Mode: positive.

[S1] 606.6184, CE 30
  266.284   100 <C18H36N+>
  588.607   33 <C40H78NO+ (H2O lost)>
  340.357   29 <C22H46NO+>
  606.619   20 <C40H80NO2+ (precursor)>
  284.295   11 <C18H38NO+>
  265.272   6
  264.268   5 <C18H34N+>
  95.085   4 <C7H11+>
  83.086   4
  97.101   3 <C7H13+>
  81.070   3
  109.101   2 <C8H13+>
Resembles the [M+H]+ spectrum of Cer 40:1;O2 (m/z 622.6133); the precursor differs by -O. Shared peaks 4, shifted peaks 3. Ion C40H80NO2+, neutral C40H79NO2. Probably one oxygen fewer (a deoxy form); the site is not known. The link is tentative. Retention time: 7.6 min.

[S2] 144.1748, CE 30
  144.175   100 <C9H22N+ (precursor)>
  74.096   30 <C4H12N+ (C5H10 lost)>
  102.127   9 <C6H16N+ (C3H6 lost)>
  71.086   5 <C5H11+ (C4H11N lost)>
Likely formula C9H21N ([M+H]+, ion C9H22N+). Retention time: 7.7 min.

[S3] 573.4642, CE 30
  269.226   100 <C20H29+>
  95.085   29 <C7H11+>
  93.070   21 <C7H9+>
  81.070   19
  119.086   17 <C9H11+>
  107.085   14 <C8H11+>
  189.164   12 <C14H21+>
  121.101   10
  133.101   10
  213.164   9 <C16H21+>
  159.117   5
  105.069   5 <C8H9+>
  199.149   5
  109.101   5
  220.002   5
  175.148   5 <C13H19+>
  187.148   4 <C14H19+>
  201.163   4
  145.101   4
  173.133   4 <C13H17+>
  147.117   4 <C11H15+>
  161.133   3
  135.117   3
  91.054   3 <C7H7+>
  435.949   3
  227.179   3
  496.155   3
  303.921   2
Tentative: *OCC=C(C)C=CC=C(C)C=CC1=C(C)CCCC1(C)C with * = one 18:1 acyl chain (C38H62O2, [M+Na]+). Retention time: 7.8 min.

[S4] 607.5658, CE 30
  607.565   100 <C39H75O4+ (precursor)>
  71.086   25 <C5H11+>
  95.085   23 <C7H11+>
  85.101   19 <C6H13+>
  81.070   17 <C6H9+>
  109.101   12 <C8H13+>
  97.101   12 <C7H13+>
  83.085   9 <C6H11+>
  267.268   7 <C18H35O+>
  123.117   7 <C9H15+>
  111.117   5 <C8H15+>
  137.132   3 <C10H17+>
  249.257   1 <C18H33+>
  99.117   1 <C7H15+>
  151.883   1
  151.148   1 <C11H19+>
  125.132   1 <C9H17+>
  79.054   1
Composition C39H75O4+; not identified further. Class: Glycerolipids. Retention time: 8.0 min.

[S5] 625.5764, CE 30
  607.565   100 <C39H75O4+ (H2O lost)>
  341.305   51
  71.086   18 <C5H11+>
  95.086   17 <C7H11+>
  85.101   16 <C6H13+>
  81.070   11 <C6H9+>
  109.101   11 <C8H13+>
  97.101   9 <C7H13+>
  83.086   8 <C6H11+>
  267.268   6 <C18H35O+>
  123.117   6 <C9H15+>
  111.117   4 <C8H15+>
  137.133   3 <C10H17+>
Level 3: C39H76O5 | [M+H]+ | DG 18:0_18:0 or isomer. Retention time: 8.0 min.

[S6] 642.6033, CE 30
  607.566   100 <C39H75O4+ (H2O + NH3 lost)>
  341.305   59 <C21H41O3+>
  71.086   14 <C5H11+>
  95.086   13 <C7H11+>
  85.101   12 <C6H13+>
  97.101   7 <C7H13+>
  81.070   6 <C6H9+>
  109.101   6 <C8H13+>
  123.117   4 <C9H15+>
  83.085   4 <C6H11+>
  267.267   4
  111.117   3
Fragments are those of a diacylglycerol. Mass fits DG 18:0_18:0, C39H76O5, as [M+NH4]+. The spectrum gives chain length, not branching or attachment site. Retention time: 8.0 min.

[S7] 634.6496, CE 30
  268.300   100 <C18H38N+>
  616.639   39 <C42H82NO+ (H2O lost)>
  634.651   24 <C42H84NO2+ (precursor)>
  265.272   14
  286.311   11 <C18H40NO+>
  264.269   8 <C18H34N+>
  97.101   6 <C7H13+>
  83.086   6 <C6H11+>
  366.373   4 <C24H48NO+>
  266.276   4
  111.117   3
Composition C42H84NO2+; not identified further. Retention time: 8.1 min.

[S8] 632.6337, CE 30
  264.268   100 <C18H34N+>
  282.279   13 <C18H36NO+>
  632.634   10 <C42H82NO2+ (precursor)>
  252.268   9 <C17H34N+>
  82.065   3
  614.622   3
Head-group and chain ions give ceramide: Cer 18:1;O2/24:0, C42H83NO3, [M+H-H2O]+. Double-bond positions are not determined. Retention time: 8.1 min.

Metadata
Source: Homo sapiens
Mass spectrometer: Thermo Q Exactive HF hybrid Orbitrap
Sample metadata: material: iPSC-derived cardiomyocytes; mass range: lowmz; treatment: fatty acid supplementation; time: 12 days; genotype: HADHA mutant; method: reversed phase C18, positive mode
Data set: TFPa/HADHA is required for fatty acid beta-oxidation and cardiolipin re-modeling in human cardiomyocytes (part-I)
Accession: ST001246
